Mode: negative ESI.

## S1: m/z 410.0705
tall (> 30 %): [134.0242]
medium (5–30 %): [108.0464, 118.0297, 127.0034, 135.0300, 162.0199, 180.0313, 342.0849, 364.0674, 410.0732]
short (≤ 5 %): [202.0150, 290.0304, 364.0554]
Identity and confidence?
Ion formula C15H17NNaO11-; adduct and structure open. Another ion of the same compound would help confirm this. Estimated probability 0.96. Energy setting: 50.
Fragment ions: 108.0464 C6H6NO-; 118.0297 C7H4NO-; 127.0034 C5H3O4-; 134.0242 C7H4NO2-; 290.0304 C13H8NO7-; 410.0732 C15H17NNaO11- precursor

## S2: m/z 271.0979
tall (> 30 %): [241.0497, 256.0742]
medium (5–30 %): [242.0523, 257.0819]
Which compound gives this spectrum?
C16H15O4-; most likely C16H16O4 as [M-H]-. No structure assigned. Estimated probability 0.98. Energy setting: 50.
Fragment ions: 241.0497 C14H9O4- loss of C2H6; 256.0742 C15H12O4-•; 257.0819 C15H13O4- loss of CH2

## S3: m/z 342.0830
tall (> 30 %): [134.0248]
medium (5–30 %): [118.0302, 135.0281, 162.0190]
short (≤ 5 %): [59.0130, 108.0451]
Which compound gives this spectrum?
Ion formula C14H16NO9-; adduct and structure open. Class: Organooxygen compounds. Estimated probability 1.00. Co-elutes with S1, which gives this ion as a fragment: possibly formed in the source. Energy setting: 50.
Fragment ions: 108.0451 C6H6NO-; 118.0302 C7H4NO-; 134.0248 C7H4NO2-

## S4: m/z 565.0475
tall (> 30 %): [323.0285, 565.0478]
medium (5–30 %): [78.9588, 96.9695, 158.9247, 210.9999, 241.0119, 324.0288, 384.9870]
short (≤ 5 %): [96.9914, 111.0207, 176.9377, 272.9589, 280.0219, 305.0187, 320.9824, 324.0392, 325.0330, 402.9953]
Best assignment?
[M-H]- of Uridine diphosphate glucose (C15H24N2O17P2); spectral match. O=c1nc(O)ccn1C1OC(COP(=O)(O)OP(=O)(O)OC2OC(CO)C(O)C(O)C2O)C(O)C1O Regioisomers cannot be ruled out by MS2. Class: Nucleosides, nucleotides, and analogues > Pyrimidine nucleotides. Energy setting: 50.
Fragment ions: 78.9588 O3P-; 96.9695 H2O4P-; 111.0207 C4H3N2O2-; 241.0119 C6H10O8P-; 280.0219 C8H11NO8P-; 323.0285 C9H12N2O9P-; 565.0478 C15H23N2O17P2- precursor

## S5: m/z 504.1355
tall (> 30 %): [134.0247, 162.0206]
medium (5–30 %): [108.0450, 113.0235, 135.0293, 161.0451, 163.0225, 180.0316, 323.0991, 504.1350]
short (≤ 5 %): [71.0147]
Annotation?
No confident match or formula. Energy setting: 50.

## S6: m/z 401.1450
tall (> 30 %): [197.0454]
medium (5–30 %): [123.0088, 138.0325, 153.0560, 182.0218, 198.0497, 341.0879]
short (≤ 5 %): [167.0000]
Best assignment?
C18H25O10-; most likely C18H26O10 as [M-H]-. No structure assigned. Estimated probability 0.97. Energy setting: 50.
Ranked candidates for C18H26O10 [M-H]-: COc1cc(C(=O)OCC2OC(OC(C)C)C(O)C(O)C2O)cc(OC)c1O (in silico): 8%; COc1cc(C(=O)O)cc(OC)c1OC1OC(CO)C(O)C(OC(C)C)C1O (in silico): 5%; something else: 87%
Fragment ions: 153.0560 C8H9O3-; 182.0218 C8H6O5-•; 197.0454 C9H9O5-; 341.0879 C15H17O9- loss of C3H8O

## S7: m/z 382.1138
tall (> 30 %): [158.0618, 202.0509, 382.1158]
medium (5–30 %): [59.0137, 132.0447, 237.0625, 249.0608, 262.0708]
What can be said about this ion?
C17H20NO9-; most likely C17H21NO9 as [M-H]-. No structure assigned. Estimated probability 0.95. Energy setting: 50.
Ranked candidates for C17H21NO9 [M-H]-: O=C(O)C(Cc1c[nH]c2ccc(O)cc12)OC1OC(CO)C(O)C(O)C1O (in silico): 9%; O=C(O)C(CC1C(=O)Nc2ccccc21)OC1OC(CO)C(O)C(O)C1O (in silico): 3%; something else: 88%
Fragment ions: 59.0137 C2H3O2-; 132.0447 C8H6NO-; 158.0618 C10H8NO-; 202.0509 C11H8NO3-; 237.0625 C8H13O8-; 249.0608 C9H13O8-; 382.1158 C17H20NO9- precursor

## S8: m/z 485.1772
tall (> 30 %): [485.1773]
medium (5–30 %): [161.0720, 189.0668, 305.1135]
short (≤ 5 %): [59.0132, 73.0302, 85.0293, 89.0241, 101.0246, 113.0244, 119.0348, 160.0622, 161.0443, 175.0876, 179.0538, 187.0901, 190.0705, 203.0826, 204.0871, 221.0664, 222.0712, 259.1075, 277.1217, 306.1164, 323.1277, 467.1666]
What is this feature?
C21H29N2O11-; most likely C21H30N2O11 as [M-H]-. No structure assigned. Estimated probability 0.91. Energy setting: 50.
Fragment ions: 59.0132 C2H3O2-; 73.0302 C3H5O2-; 85.0293 C4H5O2-; 89.0241 C3H5O3-; 101.0246 C4H5O3-; 113.0244 C5H5O3-; 119.0348 C4H7O4-; 160.0622 C6H10NO4-; 161.0720 C9H9N2O-; 175.0876 C10H11N2O-; 189.0668 C10H9N2O2-; 203.0826 C11H11N2O2-; 221.0664 C8H13O7-; 305.1135 C15H17N2O5-; 467.1666 C21H27N2O10- loss of H2O; 485.1773 C21H29N2O11- precursor

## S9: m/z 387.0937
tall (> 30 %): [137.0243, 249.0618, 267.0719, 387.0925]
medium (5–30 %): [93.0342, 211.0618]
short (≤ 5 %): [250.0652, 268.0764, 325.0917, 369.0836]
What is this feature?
Ion formula C16H19O11-; adduct and structure open. Class: Organooxygen compounds. Estimated probability 1.00. Energy setting: 50.
Fragment ions: 93.0342 C6H5O-; 137.0243 C7H5O3-; 211.0618 C10H11O5-; 249.0618 C9H13O8-; 267.0719 C9H15O9-; 387.0925 C16H19O11- precursor

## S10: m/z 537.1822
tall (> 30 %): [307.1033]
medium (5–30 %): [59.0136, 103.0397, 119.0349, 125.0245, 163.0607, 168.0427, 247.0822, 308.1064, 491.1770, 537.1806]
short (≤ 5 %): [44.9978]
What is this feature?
Ion formula C22H33O15-; adduct and structure open. Class: Organooxygen compounds. Estimated probability 1.00. Energy setting: 50.
Fragment ions: 44.9978 CHO2-; 59.0136 C2H3O2-; 103.0397 C4H7O3-; 119.0349 C4H7O4-; 125.0245 C6H5O3-; 163.0607 C6H11O5-; 247.0822 C10H15O7-; 307.1033 C12H19O9-; 491.1770 C21H31O13- loss of CH2O2; 537.1806 C22H33O15- precursor

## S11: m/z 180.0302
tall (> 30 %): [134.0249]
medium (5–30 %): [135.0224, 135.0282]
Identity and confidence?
Ion formula C8H6NO4-; adduct and structure open. May be an in-source fragment. Estimated probability 0.99.
Fragment ions: 134.0249 C7H4NO2- loss of CH2O2

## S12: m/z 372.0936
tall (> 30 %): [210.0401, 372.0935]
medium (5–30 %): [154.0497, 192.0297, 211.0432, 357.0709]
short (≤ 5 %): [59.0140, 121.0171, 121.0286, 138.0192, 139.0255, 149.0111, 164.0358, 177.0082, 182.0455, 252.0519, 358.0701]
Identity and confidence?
Ion formula C15H18NO10-; adduct and structure open. Estimated probability 1.00. Energy setting: 50.
Fragment ions: 59.0140 C2H3O2-; 121.0286 C7H5O2-; 138.0192 C6H4NO3-; 139.0255 C3H7O6-; 182.0455 C8H8NO4-; 192.0297 C9H6NO4-; 210.0401 C9H8NO5-; 252.0519 C11H10NO6-; 357.0709 C14H15NO10-•; 372.0935 C15H18NO10- precursor
